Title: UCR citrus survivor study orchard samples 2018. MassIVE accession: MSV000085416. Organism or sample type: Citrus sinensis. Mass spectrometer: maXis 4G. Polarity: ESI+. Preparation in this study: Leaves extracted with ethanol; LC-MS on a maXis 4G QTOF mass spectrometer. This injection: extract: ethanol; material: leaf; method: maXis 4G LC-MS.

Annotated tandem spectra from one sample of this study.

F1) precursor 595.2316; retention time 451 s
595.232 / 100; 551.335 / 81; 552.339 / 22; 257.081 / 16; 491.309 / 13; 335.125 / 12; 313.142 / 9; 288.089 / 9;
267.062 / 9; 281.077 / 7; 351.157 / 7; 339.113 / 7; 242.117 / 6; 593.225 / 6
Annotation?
Unassigned.

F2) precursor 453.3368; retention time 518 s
381.279 / 100 <C26H37O2+ (C4H8O lost)>; 453.337 / 83 <C30H45O3+ (precursor)>; 435.331 / 48; 363.268 / 38 <C26H35O+ (C4H10O2 lost)>; 313.251 / 31 <C22H33O+>; 229.084 / 31 <C14H13O3+>; 382.281 / 31; 417.320 / 26;
201.162 / 22 <C15H21+>; 133.101 / 21 <C10H13+>; 187.147 / 19 <C14H19+>; 245.192 / 19; 337.254 / 19; 436.328 / 18
What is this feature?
Composition C30H45O3+; not identified further. Estimated probability 1.00.

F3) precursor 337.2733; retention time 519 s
337.272 / 100 <C21H37O3+ (precursor)>; 81.069 / 16 <C6H9+>; 95.085 / 16 <C7H11+>; 147.117 / 7 <C11H15+>; 109.100 / 6 <C8H13+>; 83.085 / 5 <C6H11+>; 203.179 / 5 <C15H23+>; 121.102 / 5 <C9H13+>;
173.138 / 5; 107.086 / 4 <C8H11+>; 135.116 / 4 <C10H15+>; 151.110 / 4; 263.235 / 4 <C18H31O+ (C3H6O2 lost)>; 119.085 / 4 <C9H11+>
Identity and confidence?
Composition C21H37O3+; not identified further. Estimated probability 1.00.
Structure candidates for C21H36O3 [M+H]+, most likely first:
Pregnanetriol, CC(O)C1(O)CCC2C3CCC4CC(O)CCC4(C)C3CCC21C, p=30%
COCOC1CCC2(C)C(CCC3C4CC(O)CC4(C)CCC32)C1, p=12%
oxiran-2-ylmethyl (9Z,12Z)-octadeca-9,12-dienoate, CCCCCC=CCC=CCCCCCCCC(=O)OCC1CO1, p=8%
COC1CC2(C)C(CCC3C2CCC2(C)C(OC)CCC32)CC1O, p=6%
none of these, p=44%

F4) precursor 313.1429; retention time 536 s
313.143 / 100 <C19H21O4+ (precursor)>; 257.080 / 86 <C15H13O4+ (C4H8 lost)>; 215.032 / 19 <C12H7O4+ (C7H14 lost)>; 215.070 / 17 <C13H11O3+ (C6H10O lost)>; 258.085 / 15; 245.082 / 12; 271.096 / 9 <C16H15O4+ (C3H6 lost)>; 229.047 / 8;
239.071 / 8; 269.082 / 7; 211.073 / 6; 229.084 / 6 <C14H13O3+ (C5H8O lost)>; 201.054 / 6 <C12H9O3+>; 185.061 / 6
Identity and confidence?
Composition C19H21O4+; not identified further. Estimated probability 1.00.

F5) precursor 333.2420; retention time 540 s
333.242 / 100 <C21H33O3+ (precursor)>; 109.100 / 39 <C8H13+>; 95.084 / 31 <C7H11+>; 81.070 / 31 <C6H9+>; 123.117 / 17 <C9H15+>; 315.232 / 17 <C21H31O2+ (H2O lost)>; 137.133 / 8; 297.221 / 8 <C21H29O+ (2 H2O lost)>;
135.116 / 6 <C10H15+>; 121.101 / 6 <C9H13+>; 289.255 / 6; 96.088 / 5; 149.133 / 4 <C11H17+>; 205.127 / 4
What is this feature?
Composition C21H33O3+; not identified further. Estimated probability 1.00.

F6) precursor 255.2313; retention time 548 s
219.211 / 100 <C16H27+ (2 H2O lost)>; 237.222 / 99; 83.084 / 68 <C6H11+>; 139.111 / 55 <C9H15O+>; 97.101 / 49 <C7H13+>; 95.085 / 43 <C7H11+>; 125.098 / 41; 135.116 / 41 <C10H15+>;
97.064 / 40 <C6H9O+>; 149.133 / 37; 153.126 / 35 <C10H17O+>; 121.101 / 32 <C9H13+>; 238.222 / 26; 123.117 / 25
Best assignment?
Composition C16H31O2+; not identified further. Estimated probability 1.00.

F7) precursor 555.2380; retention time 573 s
487.176 / 100 <C29H27O7+ (C5H8 lost)>; 245.081 / 85 <C14H13O4+>; 313.144 / 61 <C19H21O4+>; 499.176 / 35 <C30H27O7+ (C4H8 lost)>; 488.179 / 32; 257.081 / 26 <C15H13O4+>; 555.238 / 24 <C34H35O7+ (precursor)>; 246.084 / 15;
314.147 / 12; 253.085 / 11 <C16H13O3+>; 500.178 / 11; 431.113 / 9 <C25H19O7+>; 271.095 / 8 <C16H15O4+>; 243.102 / 8
Best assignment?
Likely formula C34H34O7 ([M+H]+, ion C34H35O7+). Estimated probability 0.92.

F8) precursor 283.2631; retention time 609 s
265.253 / 100 <C18H33O+ (H2O lost)>; 247.242 / 76 <C18H31+ (2 H2O lost)>; 81.069 / 64 <C6H9+>; 149.131 / 58; 95.085 / 57 <C7H11+>; 83.085 / 53 <C6H11+>; 139.111 / 41 <C9H15O+>; 196.114 / 36;
181.089 / 35; 153.129 / 35; 283.264 / 33 <C18H35O2+ (precursor)>; 163.147 / 32; 266.154 / 32; 109.098 / 29
What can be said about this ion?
Composition C18H35O2+; not identified further. Estimated probability 1.00.

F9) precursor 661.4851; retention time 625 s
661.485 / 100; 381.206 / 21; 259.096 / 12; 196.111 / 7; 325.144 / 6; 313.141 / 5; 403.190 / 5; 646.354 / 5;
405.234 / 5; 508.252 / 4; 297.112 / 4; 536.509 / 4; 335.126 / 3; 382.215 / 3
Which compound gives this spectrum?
Unassigned.

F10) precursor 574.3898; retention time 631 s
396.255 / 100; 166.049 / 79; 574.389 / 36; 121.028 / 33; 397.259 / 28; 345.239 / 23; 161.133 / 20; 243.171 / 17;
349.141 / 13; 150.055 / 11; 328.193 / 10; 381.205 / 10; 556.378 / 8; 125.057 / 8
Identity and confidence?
No annotation.

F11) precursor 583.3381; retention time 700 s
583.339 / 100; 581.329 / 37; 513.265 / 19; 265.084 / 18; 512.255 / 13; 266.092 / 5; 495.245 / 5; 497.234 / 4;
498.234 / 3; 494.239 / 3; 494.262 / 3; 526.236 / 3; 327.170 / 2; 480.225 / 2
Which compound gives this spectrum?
Not annotated.

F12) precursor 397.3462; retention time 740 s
397.347 / 100 <C28H45O+ (precursor)>; 109.064 / 18 <C7H9O+>; 97.064 / 14 <C6H9O+>; 109.100 / 5 <C8H13+>; 313.251 / 5 <C22H33O+ (C6H12 lost)>; 395.206 / 4; 123.080 / 3 <C8H11O+>; 97.101 / 2 <C7H13+>;
379.335 / 2 <C28H43+ (H2O lost)>; 133.101 / 2 <C10H13+>; 145.103 / 2; 83.047 / 2; 123.119 / 2; 191.179 / 2 <C14H23+>
What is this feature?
Composition C28H45O+; not identified further. Likely class: Steroids and steroid derivatives. Estimated probability 0.98.
Structure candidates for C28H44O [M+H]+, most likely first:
C=CC(C)CCCC(C)C1CCC2C3CCC4=CC(=O)CCC4(C)C3CCC12C, p=14%
C=C(C)C(C)CCC(C)C1CCC2C3CCC4=CC(=O)CCC4(C)C3CCC12C, p=9%
CC(C)=C(C)CCC(C)C1CCC2C3CCC4=CC(=O)CCC4(C)C3CCC12C, p=8%
CC(C)C(C)C=CC(C)C1CCC2C3CCC4=CC(=O)CCC4(C)C3CCC12C, p=5%
CCC(C=CCC1CCC2C3CCC4=CC(=O)CCC4(C)C3CCC12C)C(C)C, p=4%
none of these, p=60%
